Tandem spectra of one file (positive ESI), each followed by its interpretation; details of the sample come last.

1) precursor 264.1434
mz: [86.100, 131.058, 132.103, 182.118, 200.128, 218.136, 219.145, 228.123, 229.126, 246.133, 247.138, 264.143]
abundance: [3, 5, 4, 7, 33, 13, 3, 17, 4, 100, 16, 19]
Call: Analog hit: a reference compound | CC(C)CC(NC(C=O)C(O)C(O)C(O)CO)C(=O)O | [M+H]+ | delta -30.0106 | -CH2O. Formula C11H21NO6, [M+H]+. The formula is firmer than the structure. Eluted at 0.6 min.
Peaks:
- 264.143: C11H22NO6+ (precursor)
- 246.133: C11H20NO5+ loss of H2O
- 228.123: C11H18NO4+ loss of 2 H2O
- 200.128: C10H18NO3+ loss of CH2O2 + H2O
- 182.118: C10H16NO2+ loss of CH6O4

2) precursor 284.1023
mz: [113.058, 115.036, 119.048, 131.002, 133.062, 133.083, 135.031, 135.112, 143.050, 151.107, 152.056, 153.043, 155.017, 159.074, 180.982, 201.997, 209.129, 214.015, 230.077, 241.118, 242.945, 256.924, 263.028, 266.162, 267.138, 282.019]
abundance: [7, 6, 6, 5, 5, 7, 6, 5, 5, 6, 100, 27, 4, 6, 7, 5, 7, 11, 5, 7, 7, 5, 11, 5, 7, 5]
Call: Not annotated. Eluted at 0.7 min.

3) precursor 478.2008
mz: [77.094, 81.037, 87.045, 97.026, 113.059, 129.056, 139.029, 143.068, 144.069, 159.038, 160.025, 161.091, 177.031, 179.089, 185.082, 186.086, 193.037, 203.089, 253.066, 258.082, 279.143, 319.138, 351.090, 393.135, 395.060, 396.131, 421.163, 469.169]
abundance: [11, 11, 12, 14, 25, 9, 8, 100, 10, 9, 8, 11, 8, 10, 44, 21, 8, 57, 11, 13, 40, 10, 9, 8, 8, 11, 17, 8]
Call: Unknown. Eluted at 1.3 min.

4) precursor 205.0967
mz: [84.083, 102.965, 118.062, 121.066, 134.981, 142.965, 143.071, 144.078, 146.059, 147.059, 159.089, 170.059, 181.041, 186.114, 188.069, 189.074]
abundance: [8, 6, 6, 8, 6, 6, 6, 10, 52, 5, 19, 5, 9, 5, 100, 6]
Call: Tryptophan, C11H12N2O2, [M+H]+, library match (level 2). SMILES NC(Cc1c[nH]c2ccccc12)C(=O)O The isomer O=C(O)CNCc1c[nH]c2ccccc12 fits about as well. Eluted at 1.8 min.
Peaks:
- 188.069: C11H10NO2+ loss of NH3
- 170.059: C11H8NO+ loss of H2O + NH3
- 146.059: C9H8NO+ loss of C2H5NO

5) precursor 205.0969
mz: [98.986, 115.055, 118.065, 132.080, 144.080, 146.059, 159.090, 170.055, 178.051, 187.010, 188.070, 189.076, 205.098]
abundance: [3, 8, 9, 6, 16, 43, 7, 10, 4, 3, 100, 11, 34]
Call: Neutral formula C11H12N2O2 ([M+H]+); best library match Tryptophan, SMILES NC(Cc1c[nH]c2ccccc12)C(=O)O. The spectrum does not separate it from O=C(O)CNCc1c[nH]c2ccccc12. Belongs to Indoles and derivatives. Eluted at 1.8 min.
Peaks:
- 205.098: C11H13N2O2+ (precursor)
- 188.070: C11H10NO2+ loss of NH3
- 159.090: C10H11N2+ loss of CH2O2
- 146.059: C9H8NO+ loss of C2H5NO
- 144.080: C10H10N+ loss of CH3NO2
- 132.080: C9H10N+ loss of C2H3NO2
- 118.065: C8H8N+ loss of C3H5NO2

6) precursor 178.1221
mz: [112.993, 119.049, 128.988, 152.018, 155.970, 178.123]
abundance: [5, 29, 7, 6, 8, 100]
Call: Ion formula C11H16NO+; adduct and structure open. Eluted at 1.9 min.
Peaks:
- 178.123: C11H16NO+ (precursor)
- 119.049: C8H7O+ loss of C3H9N

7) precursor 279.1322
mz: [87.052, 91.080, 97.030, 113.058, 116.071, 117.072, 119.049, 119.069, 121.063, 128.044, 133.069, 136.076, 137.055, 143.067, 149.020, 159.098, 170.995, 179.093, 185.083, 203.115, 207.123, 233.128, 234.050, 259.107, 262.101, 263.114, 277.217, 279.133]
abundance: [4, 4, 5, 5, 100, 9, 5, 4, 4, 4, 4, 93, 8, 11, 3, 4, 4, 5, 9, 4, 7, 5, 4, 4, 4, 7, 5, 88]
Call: Level 3: C14H18N2O4 | [M+H]+ | tyrosyl-proline or isomer | NC(Cc1ccc(O)cc1)C(=O)N1CCCC1C(=O)O. Eluted at 1.9 min.
Peaks:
- 279.133: C14H19N2O4+ (precursor)
- 136.076: C8H10NO+
- 119.049: C8H7O+
- 116.071: C5H10NO2+

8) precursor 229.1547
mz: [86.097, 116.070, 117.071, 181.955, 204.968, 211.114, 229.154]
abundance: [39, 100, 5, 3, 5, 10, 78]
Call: C11H21N2O3+; most likely C11H20N2O3 as [M+H]+. No structure assigned. Class: Carboxylic acids and derivatives. Eluted at 2.2 min.
Structure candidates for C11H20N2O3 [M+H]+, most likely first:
- 0.34 Leucylproline, CC(C)CC(N)C(=O)N1CCCC1C(=O)O
- 0.15 H-Ile-Pro-OH, CCC(C)C(N)C(=O)N1CCCC1C(=O)O
- 0.51 something else
Peaks:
- 229.154: C11H21N2O3+ (precursor)
- 117.071: C9H9+
- 116.070: C5H10NO2+
- 86.097: C5H12N+

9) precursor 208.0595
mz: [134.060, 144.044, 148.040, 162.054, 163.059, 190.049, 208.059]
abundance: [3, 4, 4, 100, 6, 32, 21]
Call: Ion formula C10H10NO4+; adduct and structure open. Eluted at 2.2 min.
Peaks:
- 208.059: C10H10NO4+ (precursor)
- 190.049: C10H8NO3+ loss of H2O
- 162.054: C9H8NO2+ loss of CH2O2

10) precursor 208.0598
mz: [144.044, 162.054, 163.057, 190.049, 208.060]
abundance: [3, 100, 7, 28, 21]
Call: Ion formula C10H10NO4+; adduct and structure open. Eluted at 2.3 min.
Peaks:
- 208.060: C10H10NO4+ (precursor)
- 190.049: C10H8NO3+ loss of H2O
- 162.054: C9H8NO2+ loss of CH2O2

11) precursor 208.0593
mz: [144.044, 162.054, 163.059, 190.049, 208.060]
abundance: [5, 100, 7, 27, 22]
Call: Ion formula C10H10NO4+; adduct and structure open. Eluted at 2.3 min.
Peaks:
- 208.060: C10H10NO4+ (precursor)
- 190.049: C10H8NO3+ loss of H2O
- 162.054: C9H8NO2+ loss of CH2O2
- 144.044: C9H6NO+ loss of CH2O2 + H2O

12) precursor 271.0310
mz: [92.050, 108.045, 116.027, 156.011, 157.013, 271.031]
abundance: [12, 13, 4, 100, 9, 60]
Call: sulfamethizole, C9H10N4O2S2, [M+H]+, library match (level 2). SMILES c1cc(S(=O)(=O)Nc2nnc(C)s2)ccc1N. Eluted at 2.6 min.
Peaks:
- 271.031: C9H11N4O2S2+ (precursor)
- 156.011: C6H6NO2S+ (*S(=O)(=O)c1ccc(N)cc1)
- 116.027: C3H6N3S+
- 108.045: C6H6NO+
- 92.050: C6H6N+ (*c1ccc(N)cc1)

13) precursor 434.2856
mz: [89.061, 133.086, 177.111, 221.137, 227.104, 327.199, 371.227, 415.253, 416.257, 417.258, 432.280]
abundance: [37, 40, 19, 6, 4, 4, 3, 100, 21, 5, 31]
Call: Unassigned. Eluted at 2.7 min.

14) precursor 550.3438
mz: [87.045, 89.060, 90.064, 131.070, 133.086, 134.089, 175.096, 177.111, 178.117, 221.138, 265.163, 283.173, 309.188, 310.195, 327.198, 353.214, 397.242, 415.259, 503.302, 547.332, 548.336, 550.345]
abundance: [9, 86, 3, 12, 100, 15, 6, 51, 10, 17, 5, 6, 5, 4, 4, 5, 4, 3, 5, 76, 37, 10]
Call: C23H52NO13+; most likely C23H48O13 as [M+NH4]+. No structure assigned. Class: Organooxygen compounds. Eluted at 3.0 min.
Structure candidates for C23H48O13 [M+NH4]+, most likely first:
- 0.06 OCCOCCOCCOCCOCCOCCOCCOCCOCCOCCOCCOCO (in silico)
- 0.05 OCCOCCOCCOCCOCCOCCOCCOCCOCCOCCOCC(O)CO (in silico)
- 0.89 something else
Peaks:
- 550.345: C23H52NO13+ (precursor)
- 503.302: C22H47O12+ loss of CH5NO
- 265.163: C12H25O6+
- 221.138: C10H21O5+
- 177.111: C8H17O4+
- 175.096: C8H15O4+
- 133.086: C6H13O3+
- 131.070: C6H11O3+
- 89.060: C4H9O2+
- 87.045: C4H7O2+

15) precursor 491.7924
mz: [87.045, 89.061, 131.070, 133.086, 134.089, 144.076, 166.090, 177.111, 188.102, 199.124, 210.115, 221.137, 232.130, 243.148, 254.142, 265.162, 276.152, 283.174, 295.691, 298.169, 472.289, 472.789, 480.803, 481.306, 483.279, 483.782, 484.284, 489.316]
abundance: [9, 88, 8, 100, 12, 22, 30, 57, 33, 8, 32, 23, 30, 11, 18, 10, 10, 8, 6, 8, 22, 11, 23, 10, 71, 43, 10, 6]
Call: Unassigned. Eluted at 3.5 min.

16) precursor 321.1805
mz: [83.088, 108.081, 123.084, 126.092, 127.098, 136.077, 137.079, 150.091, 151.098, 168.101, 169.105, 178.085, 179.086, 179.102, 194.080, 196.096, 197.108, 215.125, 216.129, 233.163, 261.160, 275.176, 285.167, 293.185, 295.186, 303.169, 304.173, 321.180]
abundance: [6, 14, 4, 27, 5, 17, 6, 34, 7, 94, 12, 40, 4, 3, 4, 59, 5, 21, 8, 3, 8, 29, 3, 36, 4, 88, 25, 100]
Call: C17H25N2O4+; most likely C17H24N2O4 as [M+H]+. No structure assigned. Eluted at 3.6 min.
Peaks:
- 321.180: C17H25N2O4+ (precursor)
- 303.169: C17H23N2O3+ loss of H2O
- 293.185: C16H25N2O3+ loss of CO
- 275.176: C16H23N2O2+ loss of CH2O2
- 261.160: C15H21N2O2+ loss of C2H4O2
- 196.096: C10H14NO3+
- 178.085: C10H12NO2+
- 168.101: C9H14NO2+
- 150.091: C9H12NO+
- 108.081: C7H10N+

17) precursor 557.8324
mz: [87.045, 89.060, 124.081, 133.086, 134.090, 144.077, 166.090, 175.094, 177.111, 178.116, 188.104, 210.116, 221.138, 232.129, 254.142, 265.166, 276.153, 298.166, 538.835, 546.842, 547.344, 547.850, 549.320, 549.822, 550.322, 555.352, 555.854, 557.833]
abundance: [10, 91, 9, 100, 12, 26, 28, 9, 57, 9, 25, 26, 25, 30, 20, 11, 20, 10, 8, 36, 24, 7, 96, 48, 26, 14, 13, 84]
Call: Not annotated. Eluted at 3.6 min.

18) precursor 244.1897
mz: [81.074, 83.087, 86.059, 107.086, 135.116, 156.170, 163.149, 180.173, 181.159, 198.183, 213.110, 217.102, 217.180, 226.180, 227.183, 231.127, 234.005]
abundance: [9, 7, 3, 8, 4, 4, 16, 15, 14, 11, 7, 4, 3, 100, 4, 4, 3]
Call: Neutral formula C13H25NO3 ([M+H]+); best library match N-Undecanoylglycine, SMILES O=C(O)CNC(=O)CCCCCCCCCC. Branching and double-bond position are not determined by this spectrum. Class: Organic acids and derivatives > Carboxylic acids and derivatives. Eluted at 4.2 min.
Peaks:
- 226.180: C13H24NO2+ loss of H2O
- 181.159: C12H21O+ loss of CH5NO2
- 163.149: C12H19+ loss of CH7NO3
- 107.086: C8H11+

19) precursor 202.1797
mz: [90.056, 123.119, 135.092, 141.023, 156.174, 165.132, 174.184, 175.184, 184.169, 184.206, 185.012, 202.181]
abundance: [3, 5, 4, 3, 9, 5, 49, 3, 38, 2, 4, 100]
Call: C11H24NO2+; most likely C11H23NO2 as [M+H]+. No structure assigned. Eluted at 4.5 min.
Structure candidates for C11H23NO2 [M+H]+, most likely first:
- 0.18 CCCCCCCCN(C=O)CCO (in silico)
- 0.82 something else
Peaks:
- 202.181: C11H24NO2+ (precursor)
- 184.169: C11H22NO+ loss of H2O
- 174.184: C10H24NO+ loss of CO
- 156.174: C10H22N+ loss of CH2O2

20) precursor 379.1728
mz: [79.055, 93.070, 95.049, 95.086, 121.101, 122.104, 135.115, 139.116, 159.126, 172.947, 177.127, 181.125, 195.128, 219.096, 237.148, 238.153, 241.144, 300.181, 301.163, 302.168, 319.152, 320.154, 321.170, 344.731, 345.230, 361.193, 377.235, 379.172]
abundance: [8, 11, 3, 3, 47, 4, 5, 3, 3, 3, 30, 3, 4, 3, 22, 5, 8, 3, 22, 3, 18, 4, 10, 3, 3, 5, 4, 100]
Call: C18H28NaO7+; most likely C18H28O7 as [M+Na]+. No structure assigned. Class: Carboxylic acids and derivatives. Eluted at 4.7 min.
Peaks:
- 379.172: C18H28NaO7+ (precursor)
- 321.170: C18H25O5+ loss of H3NaO2
- 319.152: C16H24NaO5+ loss of C2H4O2
- 241.144: C13H21O4+
- 237.148: C14H21O3+
- 177.127: C12H17O+
- 121.101: C9H13+
- 95.086: C7H11+
- 95.049: C6H7O+
- 93.070: C7H9+

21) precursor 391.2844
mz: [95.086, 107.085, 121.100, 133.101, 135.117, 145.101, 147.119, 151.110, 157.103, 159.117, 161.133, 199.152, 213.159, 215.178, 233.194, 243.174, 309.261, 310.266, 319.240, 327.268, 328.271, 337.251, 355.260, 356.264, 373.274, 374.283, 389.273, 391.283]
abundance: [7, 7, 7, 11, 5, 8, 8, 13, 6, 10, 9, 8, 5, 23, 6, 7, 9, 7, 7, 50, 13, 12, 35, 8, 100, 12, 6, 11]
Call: Ion formula C24H39O4+; adduct and structure open. Class: Steroids and steroid derivatives. Eluted at 4.9 min.
Peaks:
- 391.283: C24H39O4+ (precursor)
- 374.283: C24H38O3+•
- 373.274: C24H37O3+ loss of H2O
- 355.260: C24H35O2+ loss of 2 H2O
- 337.251: C24H33O+ loss of 3 H2O
- 327.268: C23H35O+ loss of CH2O2 + H2O
- 319.240: C24H31+ loss of H8O4
- 243.174: C17H23O+
- 215.178: C16H23+
- 161.133: C12H17+
- 159.117: C12H15+
- 145.101: C11H13+
- 135.117: C10H15+
- 133.101: C10H13+
- 121.100: C9H13+
- 107.085: C8H11+
- 95.086: C7H11+

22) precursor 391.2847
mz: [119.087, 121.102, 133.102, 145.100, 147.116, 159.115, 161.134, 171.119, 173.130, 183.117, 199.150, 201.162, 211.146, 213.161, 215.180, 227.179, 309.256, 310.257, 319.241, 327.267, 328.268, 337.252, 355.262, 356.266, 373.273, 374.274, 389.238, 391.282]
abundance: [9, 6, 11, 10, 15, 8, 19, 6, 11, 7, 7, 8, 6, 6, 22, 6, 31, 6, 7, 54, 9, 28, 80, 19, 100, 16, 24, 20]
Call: Tentative: 12-Ketolithocholic acid (C24H38O4, [M+H]+), CC(CCC(=O)O)C1CCC2C3CCC4CC(O)CCC4(C)C3CC(=O)C12C, or a close isomer. Eluted at 4.9 min.
Peaks:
- 391.282: C24H39O4+ (precursor)
- 373.273: C24H37O3+ loss of H2O
- 355.262: C24H35O2+ loss of 2 H2O
- 337.252: C24H33O+ loss of 3 H2O
- 327.267: C23H35O+ loss of CH2O2 + H2O
- 319.241: C24H31+ loss of H8O4
- 309.256: C23H33+ loss of CH6O4
- 227.179: C17H23+
- 215.180: C16H23+
- 201.162: C15H21+
- 147.116: C11H15+
- 145.100: C11H13+
- 133.102: C10H13+
- 121.102: C9H13+

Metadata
Source: Homo sapiens
Instrument: maXis
Study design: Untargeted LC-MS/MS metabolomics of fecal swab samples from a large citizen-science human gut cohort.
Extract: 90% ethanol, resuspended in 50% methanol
Material: feces
Clinical group: unhealthy (not otherwise specified)
Dataset: AmericanGut3K dataset
